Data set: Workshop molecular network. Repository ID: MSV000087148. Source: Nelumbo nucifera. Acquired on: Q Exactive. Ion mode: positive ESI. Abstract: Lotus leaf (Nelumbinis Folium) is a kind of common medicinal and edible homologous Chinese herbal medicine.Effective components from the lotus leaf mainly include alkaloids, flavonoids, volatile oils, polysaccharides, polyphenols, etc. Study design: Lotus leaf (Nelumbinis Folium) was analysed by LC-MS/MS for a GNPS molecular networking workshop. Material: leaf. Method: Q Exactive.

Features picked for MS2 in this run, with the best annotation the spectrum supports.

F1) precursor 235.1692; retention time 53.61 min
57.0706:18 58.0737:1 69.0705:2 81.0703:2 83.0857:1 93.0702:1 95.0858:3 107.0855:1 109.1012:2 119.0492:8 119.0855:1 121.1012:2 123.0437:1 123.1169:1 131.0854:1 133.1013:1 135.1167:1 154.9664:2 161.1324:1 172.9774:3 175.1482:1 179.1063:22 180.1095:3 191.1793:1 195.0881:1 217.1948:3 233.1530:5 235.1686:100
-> C15H23O2+; most likely C15H22O2 as [M+H]+. No structure assigned.
Peak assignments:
- 57.0706: C4H9+
- 69.0705: C5H9+
- 81.0703: C6H9+
- 83.0857: C6H11+
- 93.0702: C7H9+
- 95.0858: C7H11+
- 107.0855: C8H11+
- 109.1012: C8H13+
- 119.0492: C8H7O+
- 119.0855: C9H11+
- 121.1012: C9H13+
- 123.1169: C9H15+
- 131.0854: C10H11+
- 133.1013: C10H13+
- 161.1324: C12H17+ (loss of C3H6O2)
- 175.1482: C13H19+ (loss of C2H4O2)
- 179.1063: C11H15O2+ (loss of C4H8)
- 191.1793: C14H23+ (loss of CO2)
- 235.1686: C15H23O2+ (precursor)
Chance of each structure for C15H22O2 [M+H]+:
- 3,5-Ditert-butyl-4-hydroxybenzaldehyde, CC(C)(C)c1cc(C=O)cc(C(C)(C)C)c1O (27%)
- 3,5-Di-tert-butylsalicylaldehyde, CC(C)(C)c1cc(C=O)c(O)c(C(C)(C)C)c1 (14%)
- 3,5-Di-tert-butylbenzoic acid, CC(C)(C)c1cc(C(=O)O)cc(C(C)(C)C)c1 (3%)
- something else (56%)

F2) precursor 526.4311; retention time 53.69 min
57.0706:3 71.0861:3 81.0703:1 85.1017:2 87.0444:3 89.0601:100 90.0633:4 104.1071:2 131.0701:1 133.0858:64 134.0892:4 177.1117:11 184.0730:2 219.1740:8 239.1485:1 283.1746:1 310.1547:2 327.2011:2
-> C27H60NO8+; most likely C27H56O8 as [M+NH4]+. No structure assigned. Class: Organooxygen compounds.
Peak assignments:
- 219.1740: C15H23O+
Chance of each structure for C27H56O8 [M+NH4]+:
- CCCCCCCCCCCCCOCCOCCOCCOCCOCCOCCOCCO (19%)
- CCCCCCCCCCCC(C)OCCOCCOCCOCCOCCOCCOCCO (in silico) (10%)
- something else (71%)

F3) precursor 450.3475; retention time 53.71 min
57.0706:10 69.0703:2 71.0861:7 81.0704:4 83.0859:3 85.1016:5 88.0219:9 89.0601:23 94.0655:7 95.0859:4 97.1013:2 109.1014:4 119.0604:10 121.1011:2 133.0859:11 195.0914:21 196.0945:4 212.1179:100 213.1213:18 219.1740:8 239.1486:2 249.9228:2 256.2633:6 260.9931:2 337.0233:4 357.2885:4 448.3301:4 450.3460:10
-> C29H44N3O+; most likely C29H43N3O as [M+H]+. No structure assigned.
Peak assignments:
- 57.0706: C4H9+
- 71.0861: C5H11+
- 85.1016: C6H13+
- 94.0655: C6H8N+
- 119.0604: C7H7N2+
- 195.0914: C13H11N2+
- 212.1179: C13H14N3+
- 219.1740: C15H23O+
- 256.2633: C16H34NO+
- 450.3460: C29H44N3O+ (precursor)
Chance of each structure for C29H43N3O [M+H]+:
- CCCCCCCCCCCCCCCC(=O)NC(=Nc1ccccc1)Nc1ccccc1 (in silico) (22%)
- something else (78%)

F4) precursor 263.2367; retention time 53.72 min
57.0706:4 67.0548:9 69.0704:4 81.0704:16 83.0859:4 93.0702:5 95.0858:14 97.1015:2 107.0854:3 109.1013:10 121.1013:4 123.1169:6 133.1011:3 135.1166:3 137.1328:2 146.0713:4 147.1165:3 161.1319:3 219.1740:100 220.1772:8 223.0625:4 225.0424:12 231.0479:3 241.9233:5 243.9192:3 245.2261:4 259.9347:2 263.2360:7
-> The ion is C18H31O+.
Peak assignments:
- 67.0548: C5H7+
- 69.0704: C5H9+
- 81.0704: C6H9+
- 83.0859: C6H11+
- 93.0702: C7H9+
- 95.0858: C7H11+
- 109.1013: C8H13+
- 121.1013: C9H13+
- 123.1169: C9H15+
- 219.1740: C15H23O+ (loss of C3H8)
- 245.2261: C18H29+ (loss of H2O)
- 263.2360: C18H31O+ (precursor)

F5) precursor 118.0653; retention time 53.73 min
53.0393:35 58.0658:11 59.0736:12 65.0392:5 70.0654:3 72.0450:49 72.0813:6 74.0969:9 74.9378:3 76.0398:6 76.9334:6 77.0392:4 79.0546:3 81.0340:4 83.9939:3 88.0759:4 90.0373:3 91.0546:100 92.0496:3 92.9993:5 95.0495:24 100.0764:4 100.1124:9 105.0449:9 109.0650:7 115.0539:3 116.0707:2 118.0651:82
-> The ion is C8H8N+.
Peak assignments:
- 53.0393: C4H5+ (loss of C4H3N)
- 65.0392: C5H5+ (loss of C3H3N)
- 77.0392: C6H5+ (loss of C2H3N)
- 91.0546: C7H7+ (loss of HCN)
- 118.0651: C8H8N+ (precursor)

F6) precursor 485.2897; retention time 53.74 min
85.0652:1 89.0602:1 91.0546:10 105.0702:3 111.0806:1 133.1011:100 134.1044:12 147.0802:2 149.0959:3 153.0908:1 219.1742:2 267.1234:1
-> [M+H]+ of C29H40O6; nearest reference CCCc1ccc(C2OC(C(O)CO)C3OC(c4ccc(CCC)cc4)OC(CCC)C3O2)cc1, or a close isomer. (Benzenoids > Benzene and substituted derivatives).
Peak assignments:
- 91.0546: C7H7+
- 105.0702: C8H9+
- 111.0806: C7H11O+
- 133.1011: C10H13+
- 147.0802: C10H11O+
- 149.0959: C10H13O+
- 153.0908: C9H13O2+

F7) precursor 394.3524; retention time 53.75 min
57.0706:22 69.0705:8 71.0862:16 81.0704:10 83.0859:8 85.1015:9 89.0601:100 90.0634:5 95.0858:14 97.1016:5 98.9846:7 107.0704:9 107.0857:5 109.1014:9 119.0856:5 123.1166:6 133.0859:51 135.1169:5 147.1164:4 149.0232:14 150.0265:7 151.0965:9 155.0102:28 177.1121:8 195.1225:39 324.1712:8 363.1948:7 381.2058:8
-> C21H48NO5+; most likely C21H44O5 as [M+NH4]+. No structure assigned. Class: Organooxygen compounds.
Peak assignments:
- 57.0706: C4H9+
- 69.0705: C5H9+
- 71.0862: C5H11+
- 81.0704: C6H9+
- 83.0859: C6H11+
- 85.1015: C6H13+
- 95.0858: C7H11+
- 97.1016: C7H13+
- 107.0704: C4H11O3+
- 107.0857: C8H11+
- 109.1014: C8H13+
- 119.0856: C9H11+
- 123.1166: C9H15+
- 135.1169: C10H15+
- 147.1164: C11H15+
- 151.0965: C6H15O4+
- 195.1225: C8H19O5+
Chance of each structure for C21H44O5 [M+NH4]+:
- 2-[2-[2-(2-tridecoxyethoxy)ethoxy]ethoxy]ethanol, CCCCCCCCCCCCCOCCOCCOCCOCCO (30%)
- 2-[2-[2-[2-(11-methyldodecoxy)ethoxy]ethoxy]ethoxy]ethanol, CC(C)CCCCCCCCCCOCCOCCOCCOCCO (5%)
- something else (65%)

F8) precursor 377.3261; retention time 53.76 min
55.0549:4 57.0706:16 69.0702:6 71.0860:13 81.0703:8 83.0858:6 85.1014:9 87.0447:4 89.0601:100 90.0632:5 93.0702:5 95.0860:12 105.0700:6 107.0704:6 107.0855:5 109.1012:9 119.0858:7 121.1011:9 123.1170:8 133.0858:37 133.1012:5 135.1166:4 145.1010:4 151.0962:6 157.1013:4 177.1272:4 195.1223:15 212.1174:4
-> C21H45O5+; most likely C21H44O5 as [M+H]+. No structure assigned. Class: Organooxygen compounds.
Peak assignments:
- 57.0706: C4H9+
- 69.0702: C5H9+
- 71.0860: C5H11+
- 81.0703: C6H9+
- 83.0858: C6H11+
- 85.1014: C6H13+
- 93.0702: C7H9+
- 95.0860: C7H11+
- 105.0700: C8H9+
- 107.0704: C4H11O3+
- 107.0855: C8H11+
- 109.1012: C8H13+
- 119.0858: C9H11+
- 121.1011: C9H13+
- 123.1170: C9H15+
- 133.1012: C10H13+
- 135.1166: C10H15+
- 151.0962: C6H15O4+
- 195.1223: C8H19O5+
Chance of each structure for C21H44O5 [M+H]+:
- 2-[2-[2-(2-tridecoxyethoxy)ethoxy]ethoxy]ethanol, CCCCCCCCCCCCCOCCOCCOCCOCCO (31%)
- something else (69%)

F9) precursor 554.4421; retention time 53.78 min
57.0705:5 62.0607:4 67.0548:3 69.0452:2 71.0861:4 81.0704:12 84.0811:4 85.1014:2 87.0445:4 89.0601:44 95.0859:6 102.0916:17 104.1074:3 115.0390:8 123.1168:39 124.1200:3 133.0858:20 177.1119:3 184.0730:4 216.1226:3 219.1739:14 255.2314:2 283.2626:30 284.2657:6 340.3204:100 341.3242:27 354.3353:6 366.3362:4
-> The ion is C32H60NO6+. Class: Fatty Acyls.
Peak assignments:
- 57.0705: C4H9+
- 62.0607: C2H8NO+
- 81.0704: C6H9+
- 95.0859: C7H11+
- 102.0916: C5H12NO+
- 115.0390: C5H7O3+
- 123.1168: C9H15+
- 219.1739: C15H23O+
- 283.2626: C18H35O2+
- 340.3204: C21H42NO2+
- 366.3362: C23H44NO2+

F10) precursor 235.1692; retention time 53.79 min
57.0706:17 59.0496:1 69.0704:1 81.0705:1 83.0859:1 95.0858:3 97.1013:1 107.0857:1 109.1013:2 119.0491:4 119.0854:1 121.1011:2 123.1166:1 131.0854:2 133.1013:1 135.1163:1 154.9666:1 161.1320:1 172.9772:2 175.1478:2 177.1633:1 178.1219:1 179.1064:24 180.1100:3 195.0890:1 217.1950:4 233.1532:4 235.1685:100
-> C15H23O2+; most likely C15H22O2 as [M+H]+. No structure assigned.
Peak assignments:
- 57.0706: C4H9+
- 69.0704: C5H9+
- 81.0705: C6H9+
- 83.0859: C6H11+
- 95.0858: C7H11+
- 107.0857: C8H11+
- 109.1013: C8H13+
- 119.0491: C8H7O+
- 119.0854: C9H11+
- 121.1011: C9H13+
- 123.1166: C9H15+
- 131.0854: C10H11+
- 133.1013: C10H13+
- 135.1163: C10H15+
- 161.1320: C12H17+ (loss of C3H6O2)
- 175.1478: C13H19+ (loss of C2H4O2)
- 177.1633: C13H21+ (loss of C2H2O2)
- 179.1064: C11H15O2+ (loss of C4H8)
- 235.1685: C15H23O2+ (precursor)
Chance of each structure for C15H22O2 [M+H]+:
- 3,5-Ditert-butyl-4-hydroxybenzaldehyde, CC(C)(C)c1cc(C=O)cc(C(C)(C)C)c1O (44%)
- 3,5-Di-tert-butylsalicylaldehyde, CC(C)(C)c1cc(C=O)c(O)c(C(C)(C)C)c1 (16%)
- something else (40%)

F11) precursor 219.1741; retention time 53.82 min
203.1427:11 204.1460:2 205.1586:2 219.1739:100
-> The ion is C15H23O+. Possibly formed in the source.
Peak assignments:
- 203.1427: C14H19O+ (loss of CH4)
- 205.1586: C14H21O+ (loss of CH2)
- 219.1739: C15H23O+ (precursor)

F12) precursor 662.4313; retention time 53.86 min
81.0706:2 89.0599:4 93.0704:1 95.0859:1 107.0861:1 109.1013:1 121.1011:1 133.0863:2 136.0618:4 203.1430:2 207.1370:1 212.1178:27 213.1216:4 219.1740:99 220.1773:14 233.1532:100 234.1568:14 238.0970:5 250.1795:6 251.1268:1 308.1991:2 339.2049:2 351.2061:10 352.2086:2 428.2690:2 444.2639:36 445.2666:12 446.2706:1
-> Not annotated.

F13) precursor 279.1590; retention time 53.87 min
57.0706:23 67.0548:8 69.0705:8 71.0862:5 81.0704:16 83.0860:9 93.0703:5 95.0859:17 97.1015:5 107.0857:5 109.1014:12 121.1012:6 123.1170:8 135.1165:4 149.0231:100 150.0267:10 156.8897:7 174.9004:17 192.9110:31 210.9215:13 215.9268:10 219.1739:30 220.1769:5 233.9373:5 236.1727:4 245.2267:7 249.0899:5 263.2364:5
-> C16H23O4+; most likely C16H22O4 as [M+H]+. No structure assigned. Class: Benzene and substituted derivatives.
Peak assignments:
- 57.0706: C4H9+
- 67.0548: C5H7+
- 69.0705: C5H9+
- 71.0862: C5H11+
- 81.0704: C6H9+
- 83.0860: C6H11+
- 93.0703: C7H9+
- 95.0859: C7H11+
- 97.1015: C7H13+
- 107.0857: C8H11+
- 109.1014: C8H13+
- 121.1012: C9H13+
- 123.1170: C9H15+
- 135.1165: C10H15+
- 149.0231: C8H5O3+
Chance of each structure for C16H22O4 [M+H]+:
- Dibutyl phthalate, CCCCOC(=O)c1ccccc1C(=O)OCCCC (18%)
- Diisobutyl phthalate, CC(C)COC(=O)c1ccccc1C(=O)OCC(C)C (6%)
- MEHP, CCCCC(CC)COC(=O)c1ccccc1C(=O)O (3%)
- something else (73%)

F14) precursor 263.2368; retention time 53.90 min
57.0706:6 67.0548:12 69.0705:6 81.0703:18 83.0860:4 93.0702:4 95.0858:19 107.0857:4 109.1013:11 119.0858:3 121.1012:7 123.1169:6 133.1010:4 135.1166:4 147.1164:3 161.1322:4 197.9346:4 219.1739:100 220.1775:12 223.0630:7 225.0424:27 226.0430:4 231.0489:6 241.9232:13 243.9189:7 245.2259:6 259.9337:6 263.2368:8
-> The ion is C18H31O+.
Peak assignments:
- 57.0706: C4H9+
- 67.0548: C5H7+
- 69.0705: C5H9+
- 81.0703: C6H9+
- 83.0860: C6H11+
- 95.0858: C7H11+
- 107.0857: C8H11+
- 109.1013: C8H13+
- 121.1012: C9H13+
- 123.1169: C9H15+
- 133.1010: C10H13+
- 161.1322: C12H17+
- 219.1739: C15H23O+ (loss of C3H8)
- 245.2259: C18H29+ (loss of H2O)
- 263.2368: C18H31O+ (precursor)

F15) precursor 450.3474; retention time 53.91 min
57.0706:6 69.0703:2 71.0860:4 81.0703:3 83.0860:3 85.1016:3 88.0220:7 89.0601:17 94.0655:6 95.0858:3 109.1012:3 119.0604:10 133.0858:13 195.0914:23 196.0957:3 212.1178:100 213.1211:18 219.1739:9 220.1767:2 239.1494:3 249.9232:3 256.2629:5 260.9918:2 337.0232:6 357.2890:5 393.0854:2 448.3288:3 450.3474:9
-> C29H44N3O+; most likely C29H43N3O as [M+H]+. No structure assigned.
Peak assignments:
- 57.0706: C4H9+
- 94.0655: C6H8N+
- 119.0604: C7H7N2+
- 195.0914: C13H11N2+
- 212.1178: C13H14N3+
- 219.1739: C15H23O+
- 256.2629: C16H34NO+
- 450.3474: C29H44N3O+ (precursor)
Chance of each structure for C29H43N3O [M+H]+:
- CCCCCCCCCCCCCCCC(=O)NC(=Nc1ccccc1)Nc1ccccc1 (in silico) (22%)
- something else (78%)

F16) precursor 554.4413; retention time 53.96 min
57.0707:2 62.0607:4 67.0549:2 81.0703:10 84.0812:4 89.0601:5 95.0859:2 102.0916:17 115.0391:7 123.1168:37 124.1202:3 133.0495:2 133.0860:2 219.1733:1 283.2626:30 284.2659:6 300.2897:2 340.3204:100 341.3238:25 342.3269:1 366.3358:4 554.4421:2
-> The ion is C32H60NO6+. Class: Fatty Acyls.
Peak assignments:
- 81.0703: C6H9+
- 102.0916: C5H12NO+
- 115.0391: C5H7O3+
- 123.1168: C9H15+
- 283.2626: C18H35O2+
- 340.3204: C21H42NO2+
- 554.4421: C32H60NO6+ (precursor)

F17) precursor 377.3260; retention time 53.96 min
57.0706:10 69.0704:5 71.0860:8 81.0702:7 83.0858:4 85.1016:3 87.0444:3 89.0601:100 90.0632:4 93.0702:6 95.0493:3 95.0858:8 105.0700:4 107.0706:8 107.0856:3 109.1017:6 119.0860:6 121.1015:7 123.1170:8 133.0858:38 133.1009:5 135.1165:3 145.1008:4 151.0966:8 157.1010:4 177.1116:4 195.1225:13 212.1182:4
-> C21H45O5+; most likely C21H44O5 as [M+H]+. No structure assigned. Class: Organooxygen compounds.
Peak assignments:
- 57.0706: C4H9+
- 69.0704: C5H9+
- 71.0860: C5H11+
- 81.0702: C6H9+
- 93.0702: C7H9+
- 95.0858: C7H11+
- 107.0706: C4H11O3+
- 109.1017: C8H13+
- 119.0860: C9H11+
- 121.1015: C9H13+
- 123.1170: C9H15+
- 133.1009: C10H13+
- 151.0966: C6H15O4+
- 195.1225: C8H19O5+
Chance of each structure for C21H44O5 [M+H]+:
- 2-[2-[2-(2-tridecoxyethoxy)ethoxy]ethoxy]ethanol, CCCCCCCCCCCCCOCCOCCOCCOCCO (17%)
- something else (83%)

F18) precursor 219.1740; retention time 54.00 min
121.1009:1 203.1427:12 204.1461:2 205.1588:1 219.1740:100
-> The ion is C15H23O+. Possibly formed in the source.
Peak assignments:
- 121.1009: C9H13+ (loss of C6H10O)
- 203.1427: C14H19O+ (loss of CH4)
- 205.1588: C14H21O+ (loss of CH2)
- 219.1740: C15H23O+ (precursor)

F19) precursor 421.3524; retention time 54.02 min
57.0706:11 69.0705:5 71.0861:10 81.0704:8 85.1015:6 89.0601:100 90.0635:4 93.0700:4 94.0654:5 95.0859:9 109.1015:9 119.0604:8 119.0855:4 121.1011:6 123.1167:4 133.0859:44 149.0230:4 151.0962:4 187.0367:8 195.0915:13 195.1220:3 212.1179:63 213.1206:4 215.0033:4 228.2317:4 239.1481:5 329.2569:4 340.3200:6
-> The ion is C23H49O6+. Another ion of the same compound would help confirm this.
Peak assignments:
- 57.0706: C4H9+
- 69.0705: C5H9+
- 71.0861: C5H11+
- 81.0704: C6H9+
- 85.1015: C6H13+
- 95.0859: C7H11+
- 109.1015: C8H13+
- 121.1011: C9H13+

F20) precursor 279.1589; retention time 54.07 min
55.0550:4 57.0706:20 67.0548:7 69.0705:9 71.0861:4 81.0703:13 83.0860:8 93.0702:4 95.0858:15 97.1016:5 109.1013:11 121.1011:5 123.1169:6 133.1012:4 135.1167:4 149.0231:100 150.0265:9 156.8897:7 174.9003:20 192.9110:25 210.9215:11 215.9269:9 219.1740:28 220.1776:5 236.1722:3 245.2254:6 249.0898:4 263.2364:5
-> C16H23O4+; most likely C16H22O4 as [M+H]+. No structure assigned. Class: Benzene and substituted derivatives.
Peak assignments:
- 57.0706: C4H9+
- 67.0548: C5H7+
- 69.0705: C5H9+
- 71.0861: C5H11+
- 81.0703: C6H9+
- 83.0860: C6H11+
- 95.0858: C7H11+
- 97.1016: C7H13+
- 109.1013: C8H13+
- 121.1011: C9H13+
- 123.1169: C9H15+
- 135.1167: C10H15+
- 149.0231: C8H5O3+
Chance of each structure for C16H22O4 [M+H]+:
- Dibutyl phthalate, CCCCOC(=O)c1ccccc1C(=O)OCCCC (18%)
- Diisobutyl phthalate, CC(C)COC(=O)c1ccccc1C(=O)OCC(C)C (6%)
- MEHP, CCCCC(CC)COC(=O)c1ccccc1C(=O)O (3%)
- something else (73%)

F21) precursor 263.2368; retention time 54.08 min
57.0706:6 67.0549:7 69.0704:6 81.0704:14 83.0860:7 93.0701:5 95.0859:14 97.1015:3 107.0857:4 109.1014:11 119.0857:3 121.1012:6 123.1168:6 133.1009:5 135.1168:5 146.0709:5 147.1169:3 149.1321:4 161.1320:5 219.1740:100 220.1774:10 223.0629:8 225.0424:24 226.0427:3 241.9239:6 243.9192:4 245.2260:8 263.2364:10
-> The ion is C18H31O+.
Peak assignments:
- 57.0706: C4H9+
- 67.0549: C5H7+
- 69.0704: C5H9+
- 81.0704: C6H9+
- 83.0860: C6H11+
- 93.0701: C7H9+
- 95.0859: C7H11+
- 107.0857: C8H11+
- 109.1014: C8H13+
- 121.1012: C9H13+
- 123.1168: C9H15+
- 133.1009: C10H13+
- 135.1168: C10H15+
- 161.1320: C12H17+
- 219.1740: C15H23O+ (loss of C3H8)
- 245.2260: C18H29+ (loss of H2O)
- 263.2364: C18H31O+ (precursor)

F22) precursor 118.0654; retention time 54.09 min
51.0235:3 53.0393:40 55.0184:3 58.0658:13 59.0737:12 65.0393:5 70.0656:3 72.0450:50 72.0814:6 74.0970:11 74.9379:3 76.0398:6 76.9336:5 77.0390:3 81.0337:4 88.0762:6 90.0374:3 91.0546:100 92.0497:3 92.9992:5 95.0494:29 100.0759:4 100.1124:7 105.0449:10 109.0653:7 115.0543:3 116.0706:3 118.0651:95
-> The ion is C8H8N+.
Peak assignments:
- 53.0393: C4H5+ (loss of C4H3N)
- 65.0393: C5H5+ (loss of C3H3N)
- 91.0546: C7H7+ (loss of HCN)
- 118.0651: C8H8N+ (precursor)
